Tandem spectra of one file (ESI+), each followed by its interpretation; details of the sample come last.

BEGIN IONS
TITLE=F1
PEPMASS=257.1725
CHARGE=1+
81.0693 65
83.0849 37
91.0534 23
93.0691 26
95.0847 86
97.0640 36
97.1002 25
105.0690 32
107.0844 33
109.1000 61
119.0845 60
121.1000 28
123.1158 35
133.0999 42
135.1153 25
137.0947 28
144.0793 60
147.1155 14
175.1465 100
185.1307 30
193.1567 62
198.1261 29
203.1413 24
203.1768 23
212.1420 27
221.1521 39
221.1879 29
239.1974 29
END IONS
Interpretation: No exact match. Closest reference: Dodecanedioic acid, O=C(O)CCCCCCCCCCC(=O)O ([M+H]+ 231.1591), shifted by +26.0157 (+C2H2). (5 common, 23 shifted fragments) Ion C14H25O4+, neutral C14H24O4. The formula is firmer than the structure. RT 235 s.
Peaks:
  81.0693 C6H9+
  83.0849 C6H11+
  91.0534 C7H7+
  93.0691 C7H9+
  95.0847 C7H11+
  97.0640 C6H9O+
  97.1002 C7H13+
  105.0690 C8H9+
  107.0844 C8H11+
  109.1000 C8H13+
  119.0845 C9H11+
  121.1000 C9H13+
  123.1158 C9H15+
  133.0999 C10H13+
  135.1153 C10H15+
  137.0947 C9H13O+
  147.1155 C11H15+
  175.1465 C13H19+
  185.1307 C14H17+
  193.1567 C13H21O+
  203.1413 C14H19O+
  221.1521 C14H21O2+

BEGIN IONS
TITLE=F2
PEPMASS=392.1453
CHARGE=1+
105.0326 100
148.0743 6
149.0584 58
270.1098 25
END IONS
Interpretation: The ion is C23H22NO5+. Class: Benzene and substituted derivatives. RT 244 s.
Peaks:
  105.0326 C7H5O+
  148.0743 C9H10NO+
  149.0584 C9H9O2+
  270.1098 C16H16NO3+

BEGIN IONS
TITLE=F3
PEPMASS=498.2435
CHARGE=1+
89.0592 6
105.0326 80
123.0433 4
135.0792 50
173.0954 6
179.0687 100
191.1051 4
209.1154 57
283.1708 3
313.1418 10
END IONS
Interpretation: C28H36NO7+; most likely C28H32O7 as [M+NH4]+. No structure assigned. Class: Benzene and substituted derivatives. RT 264 s.
Peaks:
  105.0326 C7H5O+
  135.0792 C9H11O+
  173.0954 C12H13O+
  179.0687 C10H11O3+
  191.1051 C12H15O2+
  209.1154 C12H17O3+
Candidates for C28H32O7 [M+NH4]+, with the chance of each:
  CC(C)(c1ccc(OCC(O)CO)cc1)c1ccc(OCC(O)COC(=O)c2ccccc2)cc1 (in silico) 0.22
  not listed 0.78

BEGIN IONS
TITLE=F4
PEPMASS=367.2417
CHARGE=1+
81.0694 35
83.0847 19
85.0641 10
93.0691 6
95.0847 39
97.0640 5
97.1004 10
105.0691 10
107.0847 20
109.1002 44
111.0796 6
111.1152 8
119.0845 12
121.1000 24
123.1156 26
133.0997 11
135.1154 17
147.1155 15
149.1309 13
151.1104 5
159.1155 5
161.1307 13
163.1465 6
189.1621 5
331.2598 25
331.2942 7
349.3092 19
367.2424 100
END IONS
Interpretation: The ion is C19H36NaO5+. Another ion of the same compound would help confirm this. RT 302 s.
Peaks:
  81.0694 C6H9+
  83.0847 C6H11+
  85.0641 C5H9O+
  93.0691 C7H9+
  95.0847 C7H11+
  97.0640 C6H9O+
  97.1004 C7H13+
  105.0691 C8H9+
  107.0847 C8H11+
  109.1002 C8H13+
  111.0796 C7H11O+
  111.1152 C8H15+
  119.0845 C9H11+
  121.1000 C9H13+
  123.1156 C9H15+
  133.0997 C10H13+
  135.1154 C10H15+
  147.1155 C11H15+
  149.1309 C11H17+
  151.1104 C10H15O+
  159.1155 C12H15+
  161.1307 C12H17+
  163.1465 C12H19+
  189.1621 C14H21+
  367.2424 C19H36NaO5+ (precursor)

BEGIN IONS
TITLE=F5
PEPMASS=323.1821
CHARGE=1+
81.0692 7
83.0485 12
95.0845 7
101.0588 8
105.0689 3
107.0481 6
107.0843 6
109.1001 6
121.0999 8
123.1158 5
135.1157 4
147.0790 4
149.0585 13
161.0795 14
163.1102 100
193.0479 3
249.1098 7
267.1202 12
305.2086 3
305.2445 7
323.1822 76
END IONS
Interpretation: Ion formula probably C18H27O5+. RT 256 s.
Peaks:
  81.0692 C6H9+
  83.0485 C5H7O+
  95.0845 C7H11+
  101.0588 C5H9O2+
  107.0481 C7H7O+
  107.0843 C8H11+
  109.1001 C8H13+
  121.0999 C9H13+
  123.1158 C9H15+
  149.0585 C9H9O2+
  161.0795 C7H13O4+
  163.1102 C11H15O+
  249.1098 C14H17O4+
  267.1202 C14H19O5+
  323.1822 C18H27O5+ (precursor)

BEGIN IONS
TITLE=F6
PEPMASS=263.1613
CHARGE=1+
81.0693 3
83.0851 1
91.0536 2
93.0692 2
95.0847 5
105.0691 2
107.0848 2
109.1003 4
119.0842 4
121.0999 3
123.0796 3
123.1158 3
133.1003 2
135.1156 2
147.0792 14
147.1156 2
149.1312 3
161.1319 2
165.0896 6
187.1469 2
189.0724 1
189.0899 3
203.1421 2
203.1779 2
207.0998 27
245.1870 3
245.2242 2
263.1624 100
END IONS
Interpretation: Ion formula probably C16H23O3+. May be an in-source fragment. RT 260 s.
Peaks:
  81.0693 C6H9+
  91.0536 C7H7+
  93.0692 C7H9+
  95.0847 C7H11+
  105.0691 C8H9+
  107.0848 C8H11+
  109.1003 C8H13+
  119.0842 C9H11+
  121.0999 C9H13+
  123.0796 C8H11O+
  123.1158 C9H15+
  133.1003 C10H13+
  135.1156 C10H15+
  147.0792 C10H11O+
  147.1156 C11H15+
  149.1312 C11H17+
  161.1319 C12H17+
  165.0896 C10H13O2+
  187.1469 C14H19+
  189.0899 C12H13O2+
  203.1421 C14H19O+
  207.0998 C12H15O3+
  263.1624 C16H23O3+ (precursor)

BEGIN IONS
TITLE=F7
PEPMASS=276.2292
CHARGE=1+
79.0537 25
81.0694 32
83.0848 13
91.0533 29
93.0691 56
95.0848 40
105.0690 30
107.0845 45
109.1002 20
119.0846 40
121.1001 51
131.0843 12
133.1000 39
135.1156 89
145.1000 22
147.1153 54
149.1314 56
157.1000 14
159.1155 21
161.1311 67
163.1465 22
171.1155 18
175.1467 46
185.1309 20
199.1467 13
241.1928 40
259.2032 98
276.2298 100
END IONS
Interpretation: The ion is C18H30NO+. RT 263 s.
Peaks:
  79.0537 C6H7+
  81.0694 C6H9+
  83.0848 C6H11+
  91.0533 C7H7+
  93.0691 C7H9+
  95.0848 C7H11+
  105.0690 C8H9+
  107.0845 C8H11+
  109.1002 C8H13+
  119.0846 C9H11+
  121.1001 C9H13+
  131.0843 C10H11+
  133.1000 C10H13+
  135.1156 C10H15+
  145.1000 C11H13+
  147.1153 C11H15+
  149.1314 C11H17+
  159.1155 C12H15+
  161.1311 C12H17+
  163.1465 C12H19+
  175.1467 C13H19+
  199.1467 C15H19+
  241.1928 C18H25+
  259.2032 C18H27O+
  276.2298 C18H30NO+ (precursor)

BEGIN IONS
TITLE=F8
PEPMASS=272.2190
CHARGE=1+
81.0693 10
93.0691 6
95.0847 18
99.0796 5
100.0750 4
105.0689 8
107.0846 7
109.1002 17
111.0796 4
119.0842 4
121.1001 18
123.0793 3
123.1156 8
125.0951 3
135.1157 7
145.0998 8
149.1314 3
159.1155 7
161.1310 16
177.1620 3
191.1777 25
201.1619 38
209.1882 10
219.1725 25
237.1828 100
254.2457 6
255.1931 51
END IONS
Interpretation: Level 3: related to the [M+NH4]+ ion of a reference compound, C=CC(C)(O)CCC=C(C)C1CC=C(C)C(=O)O1, with +H4 (+4.0313 Da). 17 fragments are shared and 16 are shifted. Ion C15H30NO3+, neutral C15H26O3. The link is tentative. RT 254 s.
Peaks:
  81.0693 C6H9+
  93.0691 C7H9+
  95.0847 C7H11+
  99.0796 C6H11O+
  105.0689 C8H9+
  107.0846 C8H11+
  109.1002 C8H13+
  111.0796 C7H11O+
  119.0842 C9H11+
  121.1001 C9H13+
  123.0793 C8H11O+
  123.1156 C9H15+
  125.0951 C8H13O+
  135.1157 C10H15+
  145.0998 C11H13+
  149.1314 C11H17+
  159.1155 C12H15+
  161.1310 C12H17+
  177.1620 C13H21+
  191.1777 C14H23+
  201.1619 C15H21+
  209.1882 C14H25O+
  219.1725 C15H23O+
  237.1828 C15H25O2+

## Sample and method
Organism: Homo sapiens
MS platform: Q Exactive
Study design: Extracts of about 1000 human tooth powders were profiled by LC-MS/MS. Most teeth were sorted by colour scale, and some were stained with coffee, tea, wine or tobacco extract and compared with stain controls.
Material: tooth powder
Extract: methanol-water (1:1)
Method: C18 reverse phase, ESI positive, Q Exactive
Clinical group: no disease reported
Title: phase2 1000 teeth
MassIVE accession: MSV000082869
